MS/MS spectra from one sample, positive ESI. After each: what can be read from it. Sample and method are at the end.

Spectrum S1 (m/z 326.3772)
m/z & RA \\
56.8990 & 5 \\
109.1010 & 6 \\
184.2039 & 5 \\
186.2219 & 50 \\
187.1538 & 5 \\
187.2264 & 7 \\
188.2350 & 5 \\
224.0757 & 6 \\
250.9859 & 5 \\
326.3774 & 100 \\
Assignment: [M]+ of C22H48N: Didecyl-dimethylammonium, CCCCCCCCCC[N+](C)(C)CCCCCCCCCC, or an isomer much like it. Class: Organonitrogen compounds. RT = 459 s.
Fragment ions: 186.2219 = C12H28N+; 326.3774 = C22H48N+ precursor
Ranked candidates for C22H48N [M]+: Didecyl-dimethylammonium, CCCCCCCCCC[N+](C)(C)CCCCCCCCCC: 0.44; not listed: 0.56

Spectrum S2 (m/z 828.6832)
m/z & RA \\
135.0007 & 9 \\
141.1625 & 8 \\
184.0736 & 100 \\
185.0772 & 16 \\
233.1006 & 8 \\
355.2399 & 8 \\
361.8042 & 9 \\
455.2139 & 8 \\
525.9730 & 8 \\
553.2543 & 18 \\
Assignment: Level 3: PC O-40:2 | C48H94NO7P | [M+H]+. Sum composition; the individual chains are not resolved. RT = 524 s.
Fragment ions: 184.0736 = C5H15NO4P+

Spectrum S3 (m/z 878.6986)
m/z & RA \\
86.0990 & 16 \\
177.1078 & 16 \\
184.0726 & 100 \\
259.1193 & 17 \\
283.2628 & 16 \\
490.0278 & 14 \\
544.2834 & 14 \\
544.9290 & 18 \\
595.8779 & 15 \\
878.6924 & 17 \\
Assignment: ether phosphatidylcholine; PC O-44:5; C52H96NO7P; [M+H]+. Sum composition; the individual chains are not resolved. RT = 458 s.
Fragment ions: 184.0726 = C5H15NO4P+; 283.2628 = C18H35O2+; 878.6924 = C52H97NO7P+ precursor

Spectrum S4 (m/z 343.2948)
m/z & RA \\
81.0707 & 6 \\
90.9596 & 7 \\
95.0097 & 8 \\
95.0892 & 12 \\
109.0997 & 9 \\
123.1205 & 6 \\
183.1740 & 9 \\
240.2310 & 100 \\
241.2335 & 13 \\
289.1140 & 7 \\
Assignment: Ion formula C19H39N2O3+; adduct and structure open. Class: Carboxylic acids and derivatives. RT = 328 s.
Fragment ions: 81.0707 = C6H9+; 183.1740 = C12H23O+; 240.2310 = C15H30NO+

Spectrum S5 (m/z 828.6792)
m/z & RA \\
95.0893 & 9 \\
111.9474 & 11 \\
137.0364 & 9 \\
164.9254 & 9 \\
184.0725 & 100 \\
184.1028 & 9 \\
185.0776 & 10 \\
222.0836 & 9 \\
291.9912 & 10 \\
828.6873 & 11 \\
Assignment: Lipid: PC O-40:2 (C48H94NO7P, [M+H]+). RT = 588 s.
Fragment ions: 137.0364 = C4H10O3P+; 184.0725 = C5H15NO4P+; 828.6873 = C48H95NO7P+ precursor

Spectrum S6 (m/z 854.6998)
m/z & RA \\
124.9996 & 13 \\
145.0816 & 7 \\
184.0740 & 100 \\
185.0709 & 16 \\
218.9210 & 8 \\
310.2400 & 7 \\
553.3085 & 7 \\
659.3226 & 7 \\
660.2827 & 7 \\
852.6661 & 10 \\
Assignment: Level 3: PC O-42:3 | C50H96NO7P | [M+H]+. Sum composition; the individual chains are not resolved. RT = 523 s.
Fragment ions: 124.9996 = C2H6O4P+; 184.0740 = C5H15NO4P+

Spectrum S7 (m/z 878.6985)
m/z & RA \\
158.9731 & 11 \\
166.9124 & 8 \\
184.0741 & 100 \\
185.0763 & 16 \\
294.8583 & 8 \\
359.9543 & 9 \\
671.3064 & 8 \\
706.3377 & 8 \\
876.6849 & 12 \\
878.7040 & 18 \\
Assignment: [M+H]+ of PC O-44:5, C52H96NO7P (rule-based lipid annotation). RT = 584 s.
Fragment ions: 184.0741 = C5H15NO4P+; 878.7040 = C52H97NO7P+ precursor

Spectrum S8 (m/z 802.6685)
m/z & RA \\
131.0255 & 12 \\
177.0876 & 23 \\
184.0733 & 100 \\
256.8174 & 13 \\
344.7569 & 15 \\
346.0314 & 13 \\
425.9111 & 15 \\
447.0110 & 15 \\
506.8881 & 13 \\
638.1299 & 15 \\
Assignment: ether phosphatidylcholine; PC O-38:1; C46H92NO7P; [M+H]+. Sum composition; the individual chains are not resolved. RT = 589 s.
Fragment ions: 184.0733 = C5H15NO4P+

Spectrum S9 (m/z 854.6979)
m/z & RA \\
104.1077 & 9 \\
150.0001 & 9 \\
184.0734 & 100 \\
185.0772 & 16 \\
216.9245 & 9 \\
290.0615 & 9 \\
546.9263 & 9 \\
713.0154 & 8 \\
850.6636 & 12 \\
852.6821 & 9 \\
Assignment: ether phosphatidylcholine; PC O-42:3; C50H96NO7P; [M+H]+. RT = 591 s.
Fragment ions: 104.1077 = C5H14NO+; 184.0734 = C5H15NO4P+

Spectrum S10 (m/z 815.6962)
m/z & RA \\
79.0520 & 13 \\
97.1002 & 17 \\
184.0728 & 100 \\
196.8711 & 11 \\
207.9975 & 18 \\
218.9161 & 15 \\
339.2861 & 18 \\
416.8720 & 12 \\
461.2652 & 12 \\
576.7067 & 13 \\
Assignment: [M+H]+ of SM 42:1;O2, C47H95N2O6P (rule-based lipid annotation). RT = 558 s.
Fragment ions: 97.1002 = C7H13+; 184.0728 = C5H15NO4P+

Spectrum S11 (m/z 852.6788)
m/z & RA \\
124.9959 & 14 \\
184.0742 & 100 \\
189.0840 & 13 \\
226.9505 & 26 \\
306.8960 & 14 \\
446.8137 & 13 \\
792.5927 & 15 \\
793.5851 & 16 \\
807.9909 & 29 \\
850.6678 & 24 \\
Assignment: Level 3: PC O-42:4 | C50H94NO7P | [M+H]+. RT = 797 s.
Fragment ions: 184.0742 = C5H15NO4P+

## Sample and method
Source: Homo sapiens
Acquired on: maXis
Material: mouth rinse
Method: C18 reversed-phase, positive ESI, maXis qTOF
Study: Cross Sectional CF Sputum Samples
MassIVE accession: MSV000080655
